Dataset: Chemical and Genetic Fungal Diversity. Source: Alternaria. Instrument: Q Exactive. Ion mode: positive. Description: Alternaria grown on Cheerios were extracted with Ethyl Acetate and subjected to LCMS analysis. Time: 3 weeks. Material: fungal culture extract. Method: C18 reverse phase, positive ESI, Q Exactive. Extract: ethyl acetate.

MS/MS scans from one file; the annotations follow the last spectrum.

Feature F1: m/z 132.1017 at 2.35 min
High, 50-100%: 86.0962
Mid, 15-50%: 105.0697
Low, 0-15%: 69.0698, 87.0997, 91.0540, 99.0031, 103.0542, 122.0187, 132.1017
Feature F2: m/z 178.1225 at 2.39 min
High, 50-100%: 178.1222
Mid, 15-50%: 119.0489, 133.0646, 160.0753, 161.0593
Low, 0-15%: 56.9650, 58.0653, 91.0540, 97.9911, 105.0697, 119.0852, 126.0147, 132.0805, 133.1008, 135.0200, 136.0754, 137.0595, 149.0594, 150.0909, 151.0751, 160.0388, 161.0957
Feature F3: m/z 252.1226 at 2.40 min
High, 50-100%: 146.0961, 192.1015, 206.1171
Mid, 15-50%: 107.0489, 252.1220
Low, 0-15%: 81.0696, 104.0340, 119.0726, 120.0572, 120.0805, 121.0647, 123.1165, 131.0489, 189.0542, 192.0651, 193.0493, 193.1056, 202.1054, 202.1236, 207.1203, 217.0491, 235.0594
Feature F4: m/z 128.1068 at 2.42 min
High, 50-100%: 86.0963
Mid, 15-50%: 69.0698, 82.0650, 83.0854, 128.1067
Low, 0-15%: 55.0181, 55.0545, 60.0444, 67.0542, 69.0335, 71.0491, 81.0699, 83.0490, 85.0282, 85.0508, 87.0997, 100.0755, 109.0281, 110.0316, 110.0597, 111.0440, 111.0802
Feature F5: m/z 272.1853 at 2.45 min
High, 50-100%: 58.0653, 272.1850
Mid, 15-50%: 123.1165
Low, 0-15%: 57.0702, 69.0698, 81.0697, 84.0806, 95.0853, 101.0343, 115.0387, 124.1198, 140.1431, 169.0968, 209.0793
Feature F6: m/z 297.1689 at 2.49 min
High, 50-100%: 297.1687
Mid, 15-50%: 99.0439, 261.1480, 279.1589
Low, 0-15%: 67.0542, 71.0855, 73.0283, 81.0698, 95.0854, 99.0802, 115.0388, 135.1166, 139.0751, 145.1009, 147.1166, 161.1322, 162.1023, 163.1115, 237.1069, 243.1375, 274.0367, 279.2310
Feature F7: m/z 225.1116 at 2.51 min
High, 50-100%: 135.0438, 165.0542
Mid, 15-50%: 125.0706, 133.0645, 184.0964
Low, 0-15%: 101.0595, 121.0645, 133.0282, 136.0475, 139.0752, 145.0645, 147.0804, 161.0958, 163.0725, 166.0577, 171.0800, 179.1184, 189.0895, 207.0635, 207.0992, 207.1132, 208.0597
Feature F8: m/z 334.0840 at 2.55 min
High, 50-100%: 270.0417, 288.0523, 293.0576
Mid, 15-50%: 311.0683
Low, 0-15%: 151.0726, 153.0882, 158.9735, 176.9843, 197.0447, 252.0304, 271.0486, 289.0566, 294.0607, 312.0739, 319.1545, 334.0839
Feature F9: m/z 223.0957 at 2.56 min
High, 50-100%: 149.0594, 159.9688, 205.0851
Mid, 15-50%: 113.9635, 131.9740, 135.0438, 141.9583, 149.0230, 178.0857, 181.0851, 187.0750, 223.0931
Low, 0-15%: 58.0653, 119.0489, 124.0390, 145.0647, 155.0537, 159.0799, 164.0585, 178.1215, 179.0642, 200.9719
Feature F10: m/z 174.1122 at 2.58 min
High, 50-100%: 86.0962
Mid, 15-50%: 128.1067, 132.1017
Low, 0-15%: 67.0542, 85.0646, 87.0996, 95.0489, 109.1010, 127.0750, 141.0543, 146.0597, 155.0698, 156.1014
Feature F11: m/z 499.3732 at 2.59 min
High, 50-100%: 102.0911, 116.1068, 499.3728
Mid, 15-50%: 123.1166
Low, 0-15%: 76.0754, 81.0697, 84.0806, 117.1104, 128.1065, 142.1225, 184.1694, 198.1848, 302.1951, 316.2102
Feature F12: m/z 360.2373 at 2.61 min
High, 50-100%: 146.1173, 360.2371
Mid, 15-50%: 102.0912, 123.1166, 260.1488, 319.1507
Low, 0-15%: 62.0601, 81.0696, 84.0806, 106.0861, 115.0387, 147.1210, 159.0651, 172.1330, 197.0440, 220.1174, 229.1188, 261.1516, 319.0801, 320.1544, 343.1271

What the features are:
F1 (132.1017): C6H14NO2+; most likely C6H13NO2 as [M+H]+. No structure assigned. Class: Carboxylic acids and derivatives. Estimated probability 1.00.
Annotated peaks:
69.0698 = C5H9+ loss of CH5NO2
86.0962 = C5H12N+ loss of CH2O2
132.1017 = precursor
Candidates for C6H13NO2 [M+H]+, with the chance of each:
Leucine, CC(C)CC(N)C(=O)O 15%
Isoleucine, CCC(C)C(N)C(=O)O 4%
Norleucine, CCCCC(N)C(=O)O 4%
something else 77%
F2 (178.1225): The ion is C11H16NO+. Estimated probability 0.96.
Annotated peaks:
58.0653 = C3H8N+ loss of C8H8O
91.0540 = C7H7+ loss of C4H9NO
105.0697 = C8H9+ loss of C3H7NO
119.0489 = C8H7O+ loss of C3H9N
119.0852 = C9H11+ loss of C2H5NO
132.0805 = C9H10N+ loss of C2H6O
133.0646 = C9H9O+ loss of C2H7N
133.1008 = C10H13+ loss of CH3NO
136.0754 = C8H10NO+ loss of C3H6
150.0909 = C9H12NO+ loss of C2H4
161.0957 = C11H13O+ loss of NH3
178.1222 = precursor
Candidates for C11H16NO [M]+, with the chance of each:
(2-formylphenyl)methyl-trimethylazanium, C[N+](C)(C)Cc1ccccc1C=O 25%
trimethyl(phenacyl)azanium, C[N+](C)(C)CC(=O)c1ccccc1 4%
(3-formylphenyl)methyl-trimethylazanium, C[N+](C)(C)Cc1cccc(C=O)c1 3%
something else 68%
F3 (252.1226): C13H18NO4+; most likely C13H17NO4 as [M+H]+. No structure assigned. Class: Carboxylic acids and derivatives.
Annotated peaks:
104.0340 = C3H6NO3+ loss of C10H12O
107.0489 = C7H7O+ loss of C6H11NO3
120.0572 = C8H8O+•
120.0805 = C8H10N+ loss of C5H8O4
121.0647 = C8H9O+ loss of C5H9NO3
123.1165 = C9H15+ loss of C4H3NO4
131.0489 = C9H7O+ loss of C4H11NO3
146.0961 = C10H12N+ loss of C3H6O4
189.0542 = C11H9O3+ loss of C2H9NO
192.0651 = C10H10NO3+ loss of C3H8O
192.1015 = C11H14NO2+ loss of C2H4O2
193.0493 = C10H9O4+ loss of C3H9N
206.1171 = C12H16NO2+ loss of CH2O2
252.1220 = precursor
F4 (128.1068): The ion is C7H14NO+.
Annotated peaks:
55.0545 = C4H7+ loss of C3H7NO
60.0444 = C2H6NO+ loss of C5H8
69.0698 = C5H9+ loss of C2H5NO
81.0699 = C6H9+ loss of CH5NO
82.0650 = C5H8N+ loss of C2H6O
83.0490 = C5H7O+ loss of C2H7N
83.0854 = C6H11+ loss of CH3NO
86.0963 = C5H12N+ loss of C2H2O
100.0755 = C5H10NO+ loss of C2H4
111.0802 = C7H11O+ loss of NH3
128.1067 = precursor
Candidates, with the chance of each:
3-Amino-5-methylhexanoic acid, CC(C)CC(N)CC(=O)O as [M+H-H2O]+ 24%
4-butylazetidin-2-one, CCCCC1CC(=O)N1 as [M+H]+ 5%
3-Amino-4-methylhexanoic acid, CCC(C)C(N)CC(=O)O as [M+H-H2O]+ 4%
4-(2-methylpropyl)azetidin-2-one, CC(C)CC1CC(=O)N1 as [M+H]+ 3%
something else 64%
F5 (272.1853): C14H26NO4+; most likely C14H25NO4 as [M+H]+. No structure assigned. Class: Fatty Acyls.
Annotated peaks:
58.0653 = C3H8N+
81.0697 = C6H9+ loss of C8H17NO4
84.0806 = C5H10N+ loss of C9H16O4
95.0853 = C7H11+ loss of C7H15NO4
115.0387 = C5H7O3+ loss of C9H19NO
123.1165 = C9H15+ loss of C5H11NO4
140.1431 = C9H18N+ loss of C5H8O4
272.1850 = precursor
Candidates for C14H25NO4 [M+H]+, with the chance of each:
COC(=O)CCC(=O)OC1CC(C)(C)NC(C)(C)C1 25%
CC1(C)CC(OC(=O)CCCC(=O)O)CC(C)(C)N1 23%
CC(CC(=O)OC1CC(C)(C)NC(C)(C)C1)C(=O)O 4%
something else 48%
F6 (297.1689): The ion is C16H25O5+.
Annotated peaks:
67.0542 = C5H7+
71.0855 = C5H11+
73.0283 = C3H5O2+
81.0698 = C6H9+
95.0854 = C7H11+
99.0439 = C5H7O2+ loss of C11H18O3
99.0802 = C6H11O+ loss of C10H14O4
115.0388 = C5H7O3+ loss of C11H18O2
135.1166 = C10H15+ loss of C6H10O5
139.0751 = C8H11O2+ loss of C8H14O3
145.1009 = C11H13+ loss of C5H12O5
147.1166 = C11H15+ loss of C5H10O5
161.1322 = C12H17+ loss of C4H8O5
163.1115 = C11H15O+ loss of C5H10O4
243.1375 = C16H19O2+ loss of 3 H2O
261.1480 = C16H21O3+ loss of 2 H2O
279.1589 = C16H23O4+ loss of H2O
297.1687 = precursor
F7 (225.1116): C12H17O4+; most likely C12H16O4 as [M+H]+. No structure assigned.
Annotated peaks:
121.0645 = C8H9O+ loss of C4H8O3
133.0645 = C9H9O+ loss of C3H8O3
135.0438 = C8H7O2+ loss of C4H10O2
145.0645 = C10H9O+ loss of C2H8O3
161.0958 = C11H13O+ loss of CH2O2 + H2O
165.0542 = C9H9O3+ loss of C3H8O
171.0800 = C12H11O+ loss of 3 H2O
Candidates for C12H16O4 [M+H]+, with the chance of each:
1-(1,3-Dihydro-4-hydroxy-1-isobenzofuran, CC(O)C(O)CC1OCc2c(O)cccc21 6%
Vaccinol L, CC(O)C(O)CCc1cccc(O)c1C=O 5%
something else 89%
F8 (334.0840): No confident match or formula.
F9 (223.0957): C12H15O4+; most likely C12H14O4 as [M+H]+. No structure assigned. Estimated probability 0.95.
Annotated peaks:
119.0489 = C8H7O+ loss of C4H8O3
135.0438 = C8H7O2+ loss of C4H8O2
145.0647 = C10H9O+ loss of C2H6O3
149.0230 = C8H5O3+ loss of C4H10O
149.0594 = C9H9O2+ loss of C3H6O2
159.0799 = C11H11O+ loss of CH2O2 + H2O
181.0851 = C10H13O3+ loss of C2H2O
187.0750 = C12H11O2+ loss of 2 H2O
205.0851 = C12H13O3+ loss of H2O
F10 (174.1122): Neutral formula C8H15NO3 ([M+H]+); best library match N-acetyl-l-leucine, SMILES CC(C)CC(NC(C)=O)C(=O)O. Alternative with the same formula: N-Acetyl-D-allo-isoleucine (CCC(C)C(NC(C)=O)C(=O)O). Class: Organic acids and derivatives / Carboxylic acids and derivatives.
Annotated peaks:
86.0962 = C5H12N+ loss of C3H4O3
128.1067 = C7H14NO+ loss of CH2O2
132.1017 = C6H14NO2+ loss of C2H2O
156.1014 = C8H14NO2+ loss of H2O
F11 (499.3732): C27H51N2O6+; most likely C27H50N2O6 as [M+H]+. No structure assigned. Estimated probability 0.97.
Annotated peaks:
84.0806 = C5H10N+
102.0911 = C5H12NO+
116.1068 = C6H14NO+
123.1166 = C9H15+
142.1225 = C8H16NO+
184.1694 = C11H22NO+
302.1951 = C15H28NO5+ loss of C12H23NO
499.3728 = precursor
F12 (360.2373): C18H34NO6+; most likely C18H33NO6 as [M+H]+. No structure assigned. Class: Fatty Acyls. Estimated probability 0.96.
Annotated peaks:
62.0601 = C2H8NO+
81.0696 = C6H9+
84.0806 = C5H10N+
102.0912 = C5H12NO+
106.0861 = C4H12NO2+
115.0387 = C5H7O3+
123.1166 = C9H15+
146.1173 = C7H16NO2+
159.0651 = C7H11O4+
172.1330 = C9H18NO2+ loss of C9H16O4
220.1174 = C9H18NO5+ loss of C9H16O
260.1488 = C12H22NO5+ loss of C6H12O
360.2371 = precursor
Candidates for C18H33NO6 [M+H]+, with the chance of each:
COC(=O)CCC(=O)OCCOCCN1C(C)(C)CC(O)CC1(C)C (in silico) 13%
COC(=O)CCC(=O)OC1CC(C)(C)N(OCC(C)(C)O)C(C)(C)C1 7%
something else 80%
